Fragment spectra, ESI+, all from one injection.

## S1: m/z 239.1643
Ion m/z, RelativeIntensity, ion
81.070, 0.258, C6H9+
85.065, 0.157, C5H9O+
93.070, 0.241, C7H9+
95.049, 0.899, C6H7O+
95.086, 0.300, C7H11+
105.034, 0.226, 
105.070, 0.245, C8H9+
107.086, 0.252, C8H11+
109.065, 0.216, C7H9O+
109.101, 0.282, C8H13+
113.060, 1.000, C6H9O2+
119.086, 0.385, C9H11+
121.101, 0.560, 
123.080, 0.265, C8H11O+
133.101, 0.253, C10H13+
145.101, 0.323, C11H13+ (loss of C3H10O3)
147.117, 0.167, C11H15+ (loss of C3H8O3)
161.133, 0.254, C12H17+ (loss of C2H6O3)
163.076, 0.196, 
163.112, 0.204, C11H15O+ (loss of C3H8O2)
175.148, 0.222, C13H19+ (loss of CH2O2 + H2O)
179.107, 0.170, C11H15O2+ (loss of C3H8O)
185.133, 0.275, C14H17+ (loss of 3 H2O)
203.143, 0.336, C14H19O+ (loss of 2 H2O)
211.076, 0.187, 
221.118, 0.161, 
221.153, 0.631, C14H21O2+ (loss of H2O)
239.164, 0.467, C14H23O3+ precursor
Call: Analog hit: 7-methylidene-10-oxo-4-propan-2-ylundec-5-enoic acid | C=C(C=CC(CCC(=O)O)C(C)C)CCC(C)=O | [M+H]+ | delta -14.0157 | -CH2. Likely C14H22O3, observed as [M+H]+. Suggests one CH2 fewer (demethylated form or lower homolog). The formula is firmer than the structure. RT = 7.6 min

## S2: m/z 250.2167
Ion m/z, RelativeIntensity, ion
81.070, 0.036, 
93.070, 0.030, 
94.065, 0.071, C6H8N+
95.086, 0.042, C7H11+
96.044, 0.277, C5H6NO+
105.070, 0.027, 
107.086, 0.040, C8H11+
108.081, 0.029, 
119.086, 0.041, C9H11+
120.081, 0.096, C8H10N+
121.101, 0.027, 
126.092, 0.023, 
134.096, 0.362, C9H12N+
135.081, 0.026, 
148.112, 0.064, C10H14N+
159.081, 0.054, 
161.133, 0.052, C12H17+ (loss of C4H11NO)
162.127, 0.030, 
166.123, 0.619, C10H16NO+ (loss of C6H12)
190.096, 0.029, 
192.175, 0.047, C13H22N+ (loss of C3H6O)
208.106, 0.028, 
218.191, 1.000, C15H24N+ (loss of CH4O)
222.159, 0.025, 
232.104, 0.036, 
232.139, 0.056, 
232.206, 0.078, C16H26N+ (loss of H2O)
250.216, 0.914, C16H28NO+ precursor
Call: Ion C16H28NO+, likely [M+H]+ of C16H27NO; structure open. Confidence 0.80. RT = 7.6 min

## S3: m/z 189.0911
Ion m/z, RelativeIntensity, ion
81.070, 0.014, C6H9+
83.086, 0.022, 
91.054, 0.030, C7H7+ (loss of C5H6O2)
93.070, 0.013, C7H9+ (loss of C5H4O2)
97.101, 0.026, 
105.070, 0.088, C8H9+ (loss of C4H4O2)
107.086, 0.018, C8H11+ (loss of C4H2O2)
117.070, 0.024, C9H9+ (loss of C3H4O2)
119.086, 0.058, C9H11+ (loss of C3H2O2)
125.096, 0.023, 
128.062, 0.021, 
129.070, 0.047, C10H9+ (loss of C2H4O2)
131.086, 0.021, C10H11+ (loss of C2H2O2)
133.065, 0.030, C9H9O+ (loss of C3H4O)
133.101, 0.088, C10H13+ (loss of C2O2)
143.086, 0.110, C11H11+ (loss of CH2O2)
145.101, 0.052, C11H13+ (loss of CO2)
147.044, 0.063, C9H7O2+ (loss of C3H6)
147.080, 0.040, C10H11O+ (loss of C2H2O)
147.117, 0.025, 
161.060, 0.056, C10H9O2+ (loss of C2H4)
161.096, 0.250, C11H13O+ (loss of CO)
161.132, 0.016, 
171.081, 0.071, C12H11O+ (loss of H2O)
171.100, 0.013, 
171.116, 0.023, 
174.068, 0.069, C11H10O2+•
189.091, 1.000, C12H13O2+ precursor
Call: Ion formula C12H13O2+; adduct and structure open. Confidence 0.99. RT = 7.7 min

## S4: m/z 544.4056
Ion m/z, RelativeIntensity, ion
85.065, 0.016, 
87.044, 0.083, C4H7O2+
87.081, 0.037, 
89.060, 0.016, 
97.065, 0.036, 
99.080, 0.061, C6H11O+
101.060, 0.191, C5H9O2+
101.096, 0.059, C6H13O+
103.075, 0.932, C5H11O2+
115.075, 0.218, C6H11O2+
117.091, 1.000, C6H13O2+
143.107, 0.017, 
145.122, 0.016, 
159.102, 0.034, 
161.117, 0.462, C8H17O3+
173.118, 0.022, 
175.133, 0.304, C9H19O3+
219.159, 0.226, C11H23O4+
233.175, 0.087, C12H25O4+
237.170, 0.018, 
251.186, 0.018, 
277.201, 0.069, C14H29O5+
291.217, 0.017, 
295.212, 0.025, 
335.243, 0.022, 
353.253, 0.020, 
447.347, 0.027, 
527.380, 0.061, C26H55O10+ (loss of NH3)
Call: Ion C26H58NO10+, likely [M+NH4]+ of C26H54O10; structure open. Confidence 0.99. RT = 7.7 min.
Chance of each structure for C26H54O10 [M+NH4]+: CC(O)COC(C)COC(C)COC(C)COC(C)COC(C)COC(C)COC(C)COCCO (in silico): 0.15 | CCOCC(O)COC(C)COC(C)COC(C)COC(C)COC(C)COC(C)COC(C)CO: 0.05 | CC(CO)OCC(C)OCC(C)OCC(C)OCC(C)OCC(C)OCC(C)OCC(C)OCCO (in silico): 0.05 | something else: 0.75

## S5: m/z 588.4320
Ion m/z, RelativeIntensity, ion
85.065, 0.020, 
87.044, 0.086, C4H7O2+
87.081, 0.030, 
89.060, 0.288, C4H9O2+
97.065, 0.032, 
99.080, 0.043, C6H11O+
101.060, 0.213, C5H9O2+
101.096, 0.048, C6H13O+
103.075, 1.000, C5H11O2+
115.075, 0.146, C6H11O2+
117.091, 0.453, C6H13O2+
143.107, 0.028, 
145.086, 0.024, 
145.123, 0.019, 
147.102, 0.185, C7H15O3+
159.102, 0.026, 
161.117, 0.427, C8H17O3+
173.118, 0.017, 
175.133, 0.120, C9H19O3+
205.143, 0.115, C10H21O4+
219.159, 0.164, C11H23O4+
233.175, 0.034, 
263.185, 0.035, 
277.201, 0.037, 
321.228, 0.022, 
397.281, 0.015, 
447.347, 0.029, 
571.409, 0.031, 
Call: Ion C28H62NO11+, likely [M+NH4]+ of C28H58O11; structure open. Confidence 0.96. RT = 7.7 min

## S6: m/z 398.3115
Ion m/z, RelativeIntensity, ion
81.070, 0.057, C6H9+
83.086, 0.065, C6H11+
85.065, 0.050, C5H9O+
87.044, 0.062, C4H7O2+
87.081, 0.410, C5H11O+
89.060, 0.347, C4H9O2+
95.049, 0.049, C6H7O+
95.086, 0.056, C7H11+
99.080, 0.045, C6H11O+
101.060, 0.162, C5H9O2+
101.096, 0.258, C6H13O+
103.075, 1.000, C5H11O2+
107.086, 0.052, C8H11+
115.075, 0.075, C6H11O2+
117.091, 0.323, C6H13O2+
123.080, 0.048, C8H11O+
131.107, 0.210, C7H15O2+
137.060, 0.055, C8H9O2+
145.122, 0.264, C8H17O2+
147.102, 0.210, C7H15O3+
159.138, 0.097, C9H19O2+
161.117, 0.318, C8H17O3+
165.090, 0.047, C10H13O2+
172.207, 0.047, C11H26N+
175.133, 0.050, C9H19O3+
205.143, 0.138, C10H21O4+
219.159, 0.088, 
381.285, 0.257, C19H41O7+ (loss of NH3)
Call: Ion C19H44NO7+, likely [M+NH4]+ of C19H40O7; structure open. Confidence 0.93. RT = 7.7 min.
Chance of each structure for C19H40O7 [M+NH4]+: CCCCOCCOCCOCCOCCOCCOCCOCCC: 0.19 | something else: 0.81

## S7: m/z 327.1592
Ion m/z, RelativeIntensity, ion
81.070, 0.027, 
91.054, 0.028, 
95.086, 0.035, 
103.054, 0.080, C8H7+
105.070, 0.058, C8H9+
107.049, 0.033, 
109.065, 0.032, 
121.065, 0.061, C8H9O+
123.080, 0.024, 
131.049, 0.189, C9H7O+
133.065, 0.437, C9H9O+
135.080, 0.167, C9H11O+
137.060, 1.000, C8H9O2+
145.065, 0.055, C10H9O+
147.080, 0.040, C10H11O+
149.060, 0.029, 
151.075, 0.119, C9H11O2+
157.065, 0.024, 
163.075, 0.848, C10H11O2+
175.075, 0.038, 
177.091, 0.023, 
189.091, 0.027, 
203.107, 0.029, 
235.112, 0.031, 
263.107, 0.044, C18H15O2+ (loss of C2H8O2)
291.196, 0.028, 
295.133, 0.095, C19H19O3+ (loss of CH4O)
327.159, 0.088, C20H23O4+ precursor
Call: Ion formula C20H23O4+; adduct and structure open. Confidence 1.00. RT = 7.7 min.
Chance of each structure: Secoisolariciresinol, COc1cc(CC(CO)C(CO)Cc2ccc(O)c(OC)c2)ccc1O as [M+H-2H2O]+: 0.30 | COc1ccc2c(c1)CC(C1COc3ccc(OC)cc3C1)CO2 as [M+H]+: 0.03 | something else: 0.67

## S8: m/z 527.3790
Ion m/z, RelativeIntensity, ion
79.054, 0.028, 
81.070, 0.042, 
85.065, 0.031, 
87.044, 0.056, 
87.081, 0.031, 
93.070, 0.026, 
95.049, 0.029, 
95.086, 0.032, 
97.065, 0.066, 
99.044, 0.028, 
99.081, 0.052, C6H11O+
101.060, 0.183, C5H9O2+
101.096, 0.036, C6H13O+
103.075, 1.000, C5H11O2+
107.086, 0.029, 
109.065, 0.027, 
109.101, 0.035, 
115.075, 0.184, C6H11O2+
117.091, 0.637, C6H13O2+
121.065, 0.026, 
121.101, 0.034, 
135.081, 0.030, 
161.117, 0.326, C8H17O3+
172.206, 0.027, 
175.133, 0.116, C9H19O3+
219.159, 0.124, C11H23O4+
233.175, 0.027, C12H25O4+
447.348, 0.036, 
Call: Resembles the [M+H]+ spectrum of PPG (8) (CC(O)COC(C)COC(C)COC(C)COC(C)COC(C)COC(C)COC(C)CO, m/z 483.3528); the precursor differs by +C2H4O. Likely C26H54O10, observed as [M+H]+. The scaffold is a hypothesis. RT = 7.7 min

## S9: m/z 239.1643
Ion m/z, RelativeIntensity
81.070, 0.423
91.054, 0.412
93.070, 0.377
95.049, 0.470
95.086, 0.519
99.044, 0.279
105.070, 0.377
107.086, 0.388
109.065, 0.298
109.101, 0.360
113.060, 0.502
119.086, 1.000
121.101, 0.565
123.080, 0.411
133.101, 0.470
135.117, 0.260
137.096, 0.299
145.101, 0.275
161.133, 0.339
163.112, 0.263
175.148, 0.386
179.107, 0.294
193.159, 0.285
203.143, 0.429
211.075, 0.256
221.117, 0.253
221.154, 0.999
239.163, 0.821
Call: Unknown. RT = 7.7 min

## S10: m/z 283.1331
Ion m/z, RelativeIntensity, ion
81.070, 0.031, 
85.065, 0.018, 
91.054, 0.024, 
93.070, 0.048, C7H9+
95.049, 0.022, 
95.086, 0.032, 
107.049, 0.437, C7H7O+
107.086, 0.023, 
109.101, 0.026, 
119.086, 0.019, 
121.065, 1.000, C8H9O+
121.101, 0.021, 
123.044, 0.061, C7H7O2+
123.080, 0.017, 
135.080, 0.102, C9H11O+
137.060, 0.033, 
143.086, 0.023, 
145.101, 0.019, 
171.081, 0.072, C12H11O+
173.096, 0.022, 
177.091, 0.025, 
189.091, 0.157, C12H13O2+ (loss of C6H6O)
237.092, 0.020, 
241.086, 0.027, 
247.169, 0.041, 
265.086, 0.022, 
265.180, 0.033, 
283.133, 0.182, C18H19O3+ precursor
Call: Ion formula C18H19O3+; adduct and structure open. Confidence 1.00. RT = 7.8 min.
Chance of each structure for C18H18O3 [M+H]+: Oc1ccc(C2Oc3ccc(O)cc3C3CCCC32)cc1: 0.37 | something else: 0.63

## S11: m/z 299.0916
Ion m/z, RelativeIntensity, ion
81.069, 0.049, 
91.053, 0.030, 
93.069, 0.061, 
95.084, 0.051, 
97.100, 0.035, 
107.084, 0.045, 
109.100, 0.035, 
111.079, 0.046, 
119.086, 0.032, C9H11+
121.100, 0.031, 
125.096, 0.060, 
133.101, 0.034, 
155.086, 0.060, C12H11+
189.111, 0.043, 
197.133, 0.030, 
211.148, 0.070, 
238.063, 0.036, 
239.070, 0.037, C15H11O3+ (loss of C2H4O2)
239.107, 0.032, 
253.122, 0.033, 
253.159, 0.034, 
253.195, 0.036, 
263.165, 0.029, 
266.058, 0.474, C16H10O4+•
269.045, 0.118, C15H9O5+ (loss of C2H6)
281.118, 0.058, 
284.068, 0.169, C16H12O5+•
299.092, 1.000, C17H15O5+ precursor
Call: Ion formula C17H15O5+; adduct and structure open. Confidence 1.00. RT = 7.8 min

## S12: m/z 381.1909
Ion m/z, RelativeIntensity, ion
81.070, 0.202, C6H9+
83.049, 0.167, C5H7O+
89.060, 0.212, C4H9O2+
93.070, 0.152, C7H9+
95.049, 0.178, C6H7O+
95.086, 0.302, C7H11+
99.081, 0.147, C6H11O+
103.075, 0.192, C5H11O2+
105.070, 0.127, C8H9+
107.086, 0.594, C8H11+
109.101, 0.875, C8H13+
123.081, 0.269, C8H11O+
125.096, 0.292, C8H13O+
135.081, 0.266, C9H11O+
137.060, 0.187, C8H9O2+
139.075, 0.134, C8H11O2+
151.075, 0.169, C9H11O2+
153.091, 0.788, C9H13O2+
177.091, 0.137, C11H13O2+
191.070, 0.136, C11H11O3+
203.071, 0.137, C12H11O3+
209.081, 0.225, C11H13O4+
221.080, 0.129, C12H13O4+
237.076, 0.608, C12H13O5+
323.149, 0.720, C17H23O6+ (loss of C3H6O)
345.169, 0.152, C20H25O5+ (loss of 2 H2O)
363.181, 0.803, C20H27O6+ (loss of H2O)
381.189, 1.000, C20H29O7+ precursor
Call: Ion formula C20H29O7+; adduct and structure open. Confidence 1.00. RT = 7.8 min

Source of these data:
Source given for the study: environmental samples
Instrument: Q Exactive
Material: aerosol filter extract
Study: IB Spray-Bio-DOM 2019 - Non-targted Metabolomics from Seaspray-Aerosol and River and Ocean DOM
Tags: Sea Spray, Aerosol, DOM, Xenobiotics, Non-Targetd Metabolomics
